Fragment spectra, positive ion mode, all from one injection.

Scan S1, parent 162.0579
Main peaks (over 25%): 58.0658 [C3H8N+]; 145.0314 [C6H9O2S+ (loss of NH3)]; 73.0111 [C3H5S+ (loss of C3H7NO2)]; 116.0529 [C5H10NS+ (loss of CH2O2)]; 58.9957 [C2H3S+]; 99.0266 [C5H7S+ (loss of CH5NO2)]; 86.9901 [C3H3OS+ (loss of C3H9NO)]; 105.0007 [C3H5O2S+ (loss of C3H7N)]
Other peaks (up to 25%): 76.0219 [C2H6NS+ (loss of C4H6O2)]; 162.0563; 144.0645
Result: C6H12NO2S+; most likely C6H11NO2S as [M+H]+. No structure assigned. Likely class: Carboxylic acids and derivatives. Estimated probability 0.91. Elutes at 282 s.
Ranked candidates for C6H11NO2S [M+H]+: CC1(C)NC(C(=O)O)CS1 36%; 2-ethyl-1,3-thiazolidine-4-carboxylic acid, CCC1NC(C(=O)O)CS1 16%; none of these 48%

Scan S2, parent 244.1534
Main peaks (over 25%): 85.0288 [C4H5O2+]; 185.0804 [C9H13O4+ (loss of C3H9N)]
Other peaks (up to 25%): 244.1545 [C12H22NO4+ (precursor)]; 83.0496 [C5H7O+]; 60.0814 [C3H10N+]; 101.0599 [C5H9O2+]
Result: [M]+ of CAR 5:1, C12H22NO4; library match, given at the level the spectrum supports. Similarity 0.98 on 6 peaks. Elutes at 293 s.

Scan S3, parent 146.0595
Main peaks (over 25%): 118.0652 [C8H8N+ (loss of CO)]
Other peaks (up to 25%): 146.0598 [C9H8NO+ (precursor)]; 91.0547 [C7H7+ (loss of C2HNO)]
Result: Composition C9H8NO+; not identified further. Estimated probability 1.00. Elutes at 320 s.

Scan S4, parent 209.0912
Main peaks (over 25%): 94.0655 [C6H8N+ from *c1ccccc1N]; 146.0600 [C9H8NO+ (loss of CH5NO2)]; 136.0755 [C8H10NO+ from *CC(=O)c1ccccc1N]; 192.0651 [C10H10NO3+ (loss of NH3)]; 174.0548 [C10H8NO2+ (loss of H2O + NH3)]
Other peaks (up to 25%): 120.0445 [C7H6NO+ from *C(=O)c1ccccc1N]; 150.0547 [C8H8NO2+ (loss of C2H5NO)]; 74.0241 [C2H4NO2+]; 118.0652 [C8H8N+ (loss of C2H5NO3)]; 99.0080 [C4H3O3+]; 163.0870 [C9H11N2O+ (loss of CH2O2)]; 164.0706 [C9H10NO2+ (loss of CH3NO)]; 132.0445 [C8H6NO+ (loss of C2H7NO2)]; 104.0499 [C7H6N+]
Result: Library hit: Kynurenine; C10H12N2O3; [M+H]+; Nc1ccccc1C(=O)CC(N)C(=O)O. Belongs to Organic oxygen compounds / Organooxygen compounds. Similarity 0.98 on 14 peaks. Elutes at 324 s.

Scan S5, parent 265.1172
Main peaks (over 25%): 130.0498 [C5H8NO3+ from *C(CCC(=N)O)C(=O)O]
Other peaks (up to 25%): 84.0449 [C4H6NO+]; 91.0546 [C7H7+ benzyl/tropylium]; 136.0755 [C8H10NO+ from *N=C(O)Cc1ccccc1]; 129.0659 [C5H9N2O2+]; 147.0762 [C5H11N2O3+]; 83.0609 [C4H7N2+]; 265.1173 [C13H17N2O4+ (precursor)]
Result: Putatively Phenylacetylglutamine (C13H16N2O4, [M+H]+): C(CC(=N)O)C(N=C(O)Cc1ccccc1)C(=O)O. Compound class: Organic acids and derivatives > Carboxylic acids and derivatives. Elutes at 292 s.

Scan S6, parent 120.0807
Main peaks (over 25%): 120.0808 [C8H10N+ (precursor)]; 103.0545 [C8H7+ (loss of NH3)]
Other peaks (up to 25%): 93.0702 [C7H9+ (loss of HCN)]; 91.0546 [C7H7+ (loss of CH3N)]; 95.0494
Result: Composition C8H10N+; not identified further. Estimated probability 1.00. Elutes at 314 s.

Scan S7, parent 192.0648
Main peaks (over 25%): 146.0598 [C9H8NO+ (loss of CH2O2)]; 174.0547 [C10H8NO2+ (loss of H2O)]; 94.0654 [C6H8N+ (loss of C4H2O3)]
Other peaks (up to 25%): 150.0547 [C8H8NO2+ (loss of C2H2O)]; 104.0496 [C7H6N+ (loss of C3H4O3)]; 99.0080 [C4H3O3+ (loss of C6H7N)]; 132.0443 [C8H6NO+ (loss of C2H4O2)]; 192.0648 [C10H10NO3+ (precursor)]; 164.0702
Result: Composition C10H10NO3+; not identified further. Estimated probability 1.00. Elutes at 325 s.

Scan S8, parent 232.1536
Main peaks (over 25%): 85.0289 [C4H5O2+]; 232.1540 [C11H22NO4+ (precursor)]
Other peaks (up to 25%): 173.0806 [C8H13O4+ (loss of C3H9N)]; 60.0815 [C3H10N+]
Result: Composition C11H22NO4+; not identified further. Likely class: Fatty Acyls. Estimated probability 1.00. Elutes at 314 s.

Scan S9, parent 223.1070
Main peaks (over 25%): 120.0808 [C8H10N+]; 166.0860 [C9H12NO2+ (loss of C2H3NO)]
Other peaks (up to 25%): 177.1019 [C10H13N2O+ (loss of CH2O2)]; 122.0268
Result: Glycyl-phenylalanine, NCC(=O)NC(Cc1ccccc1)C(=O)O or a close isomer (C11H14N2O3, [M+H]+). Likely class: Carboxylic acids and derivatives. Estimated probability 0.93. Elutes at 328 s.
Ranked candidates for C11H14N2O3 [M+H]+: Glycyl-phenylalanine, NCC(=O)NC(Cc1ccccc1)C(=O)O 93%; none of these 7%

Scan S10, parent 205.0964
Main peaks (over 25%): 188.0703 [C11H10NO2+ (loss of NH3)]; 146.0598 [C9H8NO+ (loss of C2H5NO)]
Other peaks (up to 25%): 144.0805 [C10H10N+ (loss of CH3NO2)]; 118.0652 [C8H8N+ (loss of C3H5NO2)]; 149.0231; 159.0914 [C10H11N2+ (loss of CH2O2)]; 132.0807 [C9H10N+ (loss of C2H3NO2)]; 170.0596 [C11H8NO+ (loss of H2O + NH3)]
Result: [M+H]+, C11H12N2O2, NC(Cc1c[nH]c2ccccc12)C(=O)O, Tryptophan [level 2] Could also be O=C(O)CNCc1c[nH]c2ccccc12. Belongs to Indoles and derivatives. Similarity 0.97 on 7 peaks. Elutes at 340 s.

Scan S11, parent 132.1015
Main peaks (over 25%): 86.0969 [C5H12N+ (loss of CH2O2)]; 132.1018 [C6H14NO2+ (precursor)]; 58.0658 [C3H8N+ (loss of C3H6O2)]; 59.0736
Result: C6H14NO2+; most likely C6H13NO2 as [M+H]+. No structure assigned. Estimated probability 0.90. Elutes at 347 s.
Ranked candidates for C6H13NO2 [M+H]+: Alanine betaine, CC(C(=O)[O-])[N+](C)(C)C 25%; Leucine, CC(C)CC(N)C(=O)O 6%; Isoleucine, CCC(C)C(N)C(=O)O 6%; none of these 63%

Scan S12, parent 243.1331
Main peaks (over 25%): 130.0497 [C5H8NO3+]; 84.0448 [C4H6NO+]
Other peaks (up to 25%): 243.1338 [C11H19N2O4+ (precursor)]; 147.0762 [C5H11N2O3+ (loss of C6H8O)]; 69.0705 [C5H9+]; 114.0914 [C6H12NO+]; 129.0656 [C5H9N2O2+]; 226.1068 [C11H16NO4+ (loss of NH3)]; 101.0709 [C4H9N2O+]; 97.0653 [C6H9O+]; 83.0610 [C4H7N2+]; 197.1286 [C10H17N2O2+ (loss of CH2O2)]
Result: C11H19N2O4+; most likely C11H18N2O4 as [M+H]+. No structure assigned. Likely class: Carboxylic acids and derivatives. Estimated probability 0.74. Elutes at 285 s.

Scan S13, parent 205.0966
Main peaks (over 25%): 188.0703 [C11H10NO2+ (loss of NH3)]; 146.0598 [C9H8NO+ (loss of C2H5NO)]
Other peaks (up to 25%): 144.0807 [C10H10N+ (loss of CH3NO2)]; 118.0652 [C8H8N+ (loss of C3H5NO2)]; 159.0914 [C10H11N2+ (loss of CH2O2)]; 132.0809 [C9H10N+ (loss of C2H3NO2)]; 170.0599 [C11H8NO+ (loss of H2O + NH3)]; 149.0229
Result: Putatively Tryptophan (C11H12N2O2, [M+H]+): NC(Cc1c[nH]c2ccccc12)C(=O)O Ambiguous: O=C(O)CNCc1c[nH]c2ccccc12 fits too. Compound class: Organoheterocyclic compounds / Indoles and derivatives. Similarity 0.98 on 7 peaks. Elutes at 314 s.

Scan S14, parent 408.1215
Main peaks (over 25%): 261.0542; 408.1216 [C18H22N3O6S+ (precursor)]
Other peaks (up to 25%): 279.0641; 174.0220 [C6H8NO3S+]; 222.0433 [C7H12NO5S+]; 192.0331 [C6H10NO4S+]; 243.0434; 217.0646; 215.0494; 56.9656; 209.0962; 391.0965 [C18H19N2O6S+ (loss of NH3)]; 204.0329; 284.0701
Result: Level 4: C18H21N3O6S | [M+H]+. Elutes at 324 s.

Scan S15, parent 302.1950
Main peaks (over 25%): 302.1957 [C15H28NO5+ (precursor)]; 102.0916 [C5H12NO+]; 85.0289 [C4H5O2+]
Other peaks (up to 25%): 95.0858 [C7H11+]; 81.0704 [C6H9+]; 123.1168 [C9H15+]; 123.0804 [C8H11O+]; 208.9244; 62.0607 [C2H8NO+]; 141.0909 [C8H13O2+]; 84.0810 [C5H10N+]; 60.0815; 126.9822; 67.0547
Result: [M+H]+ of CAR 8:1;O, C15H27NO5 (rule-based lipid annotation). Elutes at 345 s.

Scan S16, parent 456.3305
Main peaks (over 25%): 456.3311 [C25H46NO6+ (precursor)]; 85.0289 [C4H5O2+]
Other peaks (up to 25%): 121.1012 [C9H13+]; 60.0814 [C3H10N+]; 277.2153; 135.1171 [C10H15+]; 93.0700 [C7H9+]; 95.0858 [C7H11+]; 249.2184; 81.0701 [C6H9+]; 79.0545 [C6H7+]; 180.1355; 67.0548 [C5H7+]; 107.0859 [C8H11+]
Result: [M+H]+ of CAR 18:2;O2, C25H45NO6 (rule-based lipid annotation). Only the carbons, unsaturation and extra oxygens of the chain are known. Elutes at 342 s.

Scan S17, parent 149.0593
Main peaks (over 25%): 103.0545 [C8H7+ (loss of CH2O2)]; 93.0703 [C7H9+ (loss of C2O2)]; 121.0286 [C7H5O2+ (loss of C2H4)]; 79.0548 [C6H7+ (loss of C3H2O2)]; 107.0495 [C7H7O+ (loss of C2H2O)]
Other peaks (up to 25%): 121.0649 [C8H9O+ (loss of CO)]; 65.0392 [C5H5+ (loss of C4H4O2)]; 149.0595 [C9H9O2+ (precursor)]; 91.0544 [C7H7+ (loss of C2H2O2)]; 93.0339 [C6H5O+ (loss of C3H4O)]; 121.0386
Result: Composition C9H9O2+; not identified further. Estimated probability 1.00. Elutes at 317 s.

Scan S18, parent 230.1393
Main peaks (over 25%): 230.1397 [C12H16N5+ (precursor)]
Other peaks (up to 25%): 124.0868 [C6H10N3+]; 149.0816 [C7H9N4+ (loss of C5H7N)]; 189.1128 [C10H13N4+ (loss of C2H3N)]; 148.0868 [C8H10N3+ (loss of C4H6N2)]; 82.0657 [C5H8N+]; 187.0941; 212.2386; 139.8535
Result: Composition C12H16N5+; not identified further. Likely class: Diazines. Estimated probability 0.99. Elutes at 274 s.

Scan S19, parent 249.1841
Main peaks (over 25%): 249.1838 [C16H25O2+ (precursor)]; 121.1012 [C9H13+]; 95.0859 [C7H11+]; 107.0859 [C8H11+]; 93.0704 [C7H9+]; 135.1167 [C10H15+]; 221.2002
Other peaks (up to 25%): 165.1018; 137.1070; 81.0705 [C6H9+]; 80.9482; 147.1169 [C11H15+]; 231.1736 [C16H23O+ (loss of H2O)]; 119.0854 [C9H11+]
Result: Composition C16H25O2+; not identified further. Estimated probability 1.00. Elutes at 279 s.

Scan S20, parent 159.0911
Main peaks (over 25%): 159.0914 [C10H11N2+ (precursor)]; 132.0806 [C9H10N+ (loss of HCN)]
Other peaks (up to 25%): 130.0650 [C9H8N+ (loss of CH3N)]; 142.0648 [C10H8N+ (loss of NH3)]; 116.9860; 98.9755; 134.9963; 117.0572; 115.0542 [C9H7+ (loss of CH4N2)]
Result: C10H11N2+; most likely C10H10N2 as [M+H]+. No structure assigned. Estimated probability 0.80. Elutes at 320 s.
Ranked candidates for C10H10N2 [M+H]+: 1,2,3,4-tetrahydropyrrolo[2,3-b]indole, c1ccc2c3c([nH]c2c1)NCC3 15%; none of these 85%

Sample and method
Source: Homo sapiens
MS platform: Q-Exactive HF
Study design: Metabolomic and lipidomic profiling of samples from people taking part in intensive mindfulness training retreats. Samples were collected before and after the training to look for molecular changes linked to mindfulness.
Time: after training
Treatment: after mindfulness training
Study: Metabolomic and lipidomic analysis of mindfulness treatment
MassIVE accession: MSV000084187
